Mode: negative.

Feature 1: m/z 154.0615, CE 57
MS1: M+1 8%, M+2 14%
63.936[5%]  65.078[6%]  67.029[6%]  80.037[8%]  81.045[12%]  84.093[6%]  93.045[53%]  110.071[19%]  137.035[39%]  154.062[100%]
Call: C6H9N3O2, seen as [M-H]-. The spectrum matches histidine, NC(Cc1cnc[nH]1)C(=O)O (MSI level 2). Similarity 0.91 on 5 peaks. Retention 3.0 min.
Annotated peaks: 154.062 precursor; 137.035 C6H5N2O2-; 110.071 C5H8N3-; 93.045 C5H5N2-; 81.045 C4H5N2-

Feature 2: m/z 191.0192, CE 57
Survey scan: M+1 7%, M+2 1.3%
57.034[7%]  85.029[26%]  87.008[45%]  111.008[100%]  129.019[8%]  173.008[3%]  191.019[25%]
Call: Citric acid, C6H8O7, [M-H]-, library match (level 2). SMILES O=C(O)CC(O)(CC(=O)O)C(=O)O. Retention 3.0 min.
Annotated peaks: 191.019 precursor; 173.008 C6H5O6-; 129.019 C5H5O4-; 111.008 C5H3O3-; 87.008 C3H3O3-; 85.029 C4H5O2-; 57.034 C3H5O-

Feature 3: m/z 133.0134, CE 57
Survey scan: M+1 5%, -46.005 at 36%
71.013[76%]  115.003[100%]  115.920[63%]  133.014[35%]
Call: Composition C4H5O5-; not identified further. Retention 3.0 min.
Annotated peaks: 133.014 precursor; 115.003 C4H3O4-; 71.013 C3H3O2-

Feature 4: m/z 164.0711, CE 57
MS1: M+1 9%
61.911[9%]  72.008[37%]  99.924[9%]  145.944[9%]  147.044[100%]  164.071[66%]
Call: C9H10NO2-; most likely C9H11NO2 as [M-H]-. No structure assigned. Retention 3.1 min.
Annotated peaks: 164.071 precursor; 147.044 C9H7O2-; 72.008 C2H2NO2-
Chance of each structure for C9H11NO2 [M-H]-: Phenylalanine, NC(Cc1ccccc1)C(=O)O (39%); none of these (61%)

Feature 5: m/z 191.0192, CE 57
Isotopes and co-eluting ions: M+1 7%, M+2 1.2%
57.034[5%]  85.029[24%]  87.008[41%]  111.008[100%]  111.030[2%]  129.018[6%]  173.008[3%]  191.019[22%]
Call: Putatively Citric acid (C6H8O7, [M-H]-): O=C(O)CC(O)(CC(=O)O)C(=O)O. Belongs to Carboxylic acids and derivatives. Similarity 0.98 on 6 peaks. Retention 3.1 min.
Annotated peaks: 191.019 precursor; 173.008 C6H5O6-; 129.018 C5H5O4-; 111.008 C5H3O3-; 87.008 C3H3O3-; 85.029 C4H5O2-; 57.034 C3H5O-

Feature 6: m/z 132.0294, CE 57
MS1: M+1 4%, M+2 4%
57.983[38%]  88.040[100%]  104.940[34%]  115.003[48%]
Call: [M-H]- of C4H7NO4: Aspartic acid, NC(CC(=O)O)C(=O)O. Likely class: Carboxylic acids and derivatives. Retention 3.1 min.
Annotated peaks: 115.003 C4H3O4-; 88.040 C3H6NO2-
Chance of each structure for C4H7NO4 [M-H]-: Aspartic acid, NC(CC(=O)O)C(=O)O (93%); none of these (7%)

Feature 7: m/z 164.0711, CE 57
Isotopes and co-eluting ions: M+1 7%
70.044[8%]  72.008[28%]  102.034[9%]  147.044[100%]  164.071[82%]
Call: C9H10NO2-; most likely C9H11NO2 as [M-H]-. No structure assigned. Retention 3.1 min.
Annotated peaks: 164.071 precursor; 147.044 C9H7O2-; 102.034 C7H4N-; 72.008 C2H2NO2-
Chance of each structure for C9H11NO2 [M-H]-: Phenylalanine, NC(Cc1ccccc1)C(=O)O (39%); none of these (61%)

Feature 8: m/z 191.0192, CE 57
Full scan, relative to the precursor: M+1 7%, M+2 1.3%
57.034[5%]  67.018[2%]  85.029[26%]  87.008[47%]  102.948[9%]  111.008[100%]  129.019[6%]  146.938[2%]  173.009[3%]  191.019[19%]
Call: Level 2: Citric acid | C6H8O7 | [M-H]- | C(=O)(O)CC(O)(CC(=O)O)C(=O)O. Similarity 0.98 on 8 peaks. Retention 3.3 min.
Annotated peaks: 191.019 precursor; 173.009 C6H5O6-; 129.019 C5H5O4-; 111.008 C5H3O3-; 87.008 C3H3O3-; 85.029 C4H5O2-; 57.034 C3H5O-

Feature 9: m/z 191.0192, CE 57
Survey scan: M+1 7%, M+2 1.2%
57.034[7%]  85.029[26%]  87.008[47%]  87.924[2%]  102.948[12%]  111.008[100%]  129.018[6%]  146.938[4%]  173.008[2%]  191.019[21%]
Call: [M-H]-, C6H8O7, OC(CC(=O)O)(CC(=O)O)C(=O)O, Citric acid [level 2]. (Organic acids and derivatives / Carboxylic acids and derivatives). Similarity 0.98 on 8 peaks. Retention 3.3 min.
Annotated peaks: 191.019 precursor; 173.008 C6H5O6-; 129.018 C5H5O4-; 111.008 C5H3O3-; 87.008 C3H3O3-; 85.029 C4H5O2-; 57.034 C3H5O-

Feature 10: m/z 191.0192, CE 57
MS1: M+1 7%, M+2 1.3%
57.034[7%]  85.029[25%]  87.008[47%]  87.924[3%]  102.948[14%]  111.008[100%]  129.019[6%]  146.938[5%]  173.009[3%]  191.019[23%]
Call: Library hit: Citric acid; C6H8O7; [M-H]-; O=C(O)CC(O)(CC(=O)O)C(=O)O. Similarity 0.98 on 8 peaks. Retention 3.4 min.
Annotated peaks: 191.019 precursor; 173.009 C6H5O6-; 129.019 C5H5O4-; 111.008 C5H3O3-; 87.008 C3H3O3-; 85.029 C4H5O2-; 57.034 C3H5O-

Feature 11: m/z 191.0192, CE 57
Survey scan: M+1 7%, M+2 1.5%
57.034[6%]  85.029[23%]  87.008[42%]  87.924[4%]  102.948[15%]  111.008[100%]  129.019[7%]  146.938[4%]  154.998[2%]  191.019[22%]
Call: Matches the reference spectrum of Citric acid. Formula C6H8O7, ion [M-H]-, structure O=C(O)CC(O)(CC(=O)O)C(=O)O. Class: Organic acids and derivatives / Carboxylic acids and derivatives. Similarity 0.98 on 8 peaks. Retention 3.5 min.
Annotated peaks: 191.019 precursor; 129.019 C5H5O4-; 111.008 C5H3O3-; 87.008 C3H3O3-; 85.029 C4H5O2-; 57.034 C3H5O-

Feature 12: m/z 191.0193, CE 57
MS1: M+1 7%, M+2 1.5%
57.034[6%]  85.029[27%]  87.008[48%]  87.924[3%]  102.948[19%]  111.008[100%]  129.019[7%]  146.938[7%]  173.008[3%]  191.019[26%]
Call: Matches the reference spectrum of Citric acid. Formula C6H8O7, ion [M-H]-, structure O=C(O)CC(O)(CC(=O)O)C(=O)O. Belongs to Carboxylic acids and derivatives. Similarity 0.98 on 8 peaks. Retention 3.6 min.
Annotated peaks: 191.019 precursor; 173.008 C6H5O6-; 129.019 C5H5O4-; 111.008 C5H3O3-; 87.008 C3H3O3-; 85.029 C4H5O2-; 57.034 C3H5O-

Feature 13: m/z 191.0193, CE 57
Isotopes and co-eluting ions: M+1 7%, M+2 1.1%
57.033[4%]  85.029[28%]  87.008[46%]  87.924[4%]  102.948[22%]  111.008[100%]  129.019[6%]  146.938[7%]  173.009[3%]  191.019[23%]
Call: Citric acid, C6H8O7, [M-H]-, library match (level 2). SMILES O=C(O)CC(O)(CC(=O)O)C(=O)O. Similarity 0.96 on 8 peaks. Retention 3.7 min.
Annotated peaks: 191.019 precursor; 173.009 C6H5O6-; 129.019 C5H5O4-; 111.008 C5H3O3-; 87.008 C3H3O3-; 85.029 C4H5O2-; 57.033 C3H5O-

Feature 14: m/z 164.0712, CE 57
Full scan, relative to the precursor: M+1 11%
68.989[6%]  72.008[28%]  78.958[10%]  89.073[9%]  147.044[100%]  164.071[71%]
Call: C9H10NO2-; most likely C9H11NO2 as [M-H]-. No structure assigned. Retention 3.7 min.
Annotated peaks: 164.071 precursor; 147.044 C9H7O2-; 72.008 C2H2NO2-
Chance of each structure for C9H11NO2 [M-H]-: Phenylalanine, NC(Cc1ccccc1)C(=O)O (36%); none of these (64%)

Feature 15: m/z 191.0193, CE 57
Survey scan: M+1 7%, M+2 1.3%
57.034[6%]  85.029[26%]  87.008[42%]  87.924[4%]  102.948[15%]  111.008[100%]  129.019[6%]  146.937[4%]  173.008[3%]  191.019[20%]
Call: C6H8O7, seen as [M-H]-. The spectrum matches Citric acid, O=C(O)CC(O)(CC(=O)O)C(=O)O (MSI level 2). Belongs to Organic acids and derivatives > Carboxylic acids and derivatives. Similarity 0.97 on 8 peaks. Retention 3.7 min.
Annotated peaks: 191.019 precursor; 173.008 C6H5O6-; 129.019 C5H5O4-; 111.008 C5H3O3-; 87.008 C3H3O3-; 85.029 C4H5O2-; 57.034 C3H5O-

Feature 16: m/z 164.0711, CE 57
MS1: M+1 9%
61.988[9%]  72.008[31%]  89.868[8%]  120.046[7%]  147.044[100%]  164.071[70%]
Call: [M-H]- of C9H11NO2: Phenylalanine, NC(Cc1ccccc1)C(=O)O. Likely class: Carboxylic acids and derivatives. Retention 3.8 min.
Annotated peaks: 164.071 precursor; 147.044 C9H7O2-; 120.046 C7H6NO-; 72.008 C2H2NO2-
Chance of each structure for C9H11NO2 [M-H]-: Phenylalanine, NC(Cc1ccccc1)C(=O)O (96%); none of these (4%)

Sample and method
MS platform: Thermo Q Exactive HF hybrid Orbitrap
Medium: Brain Heart Infusion
Run type: medium control
Material: bacterial growth medium
Treatment: Moclobemide
Dose: 20 µM
This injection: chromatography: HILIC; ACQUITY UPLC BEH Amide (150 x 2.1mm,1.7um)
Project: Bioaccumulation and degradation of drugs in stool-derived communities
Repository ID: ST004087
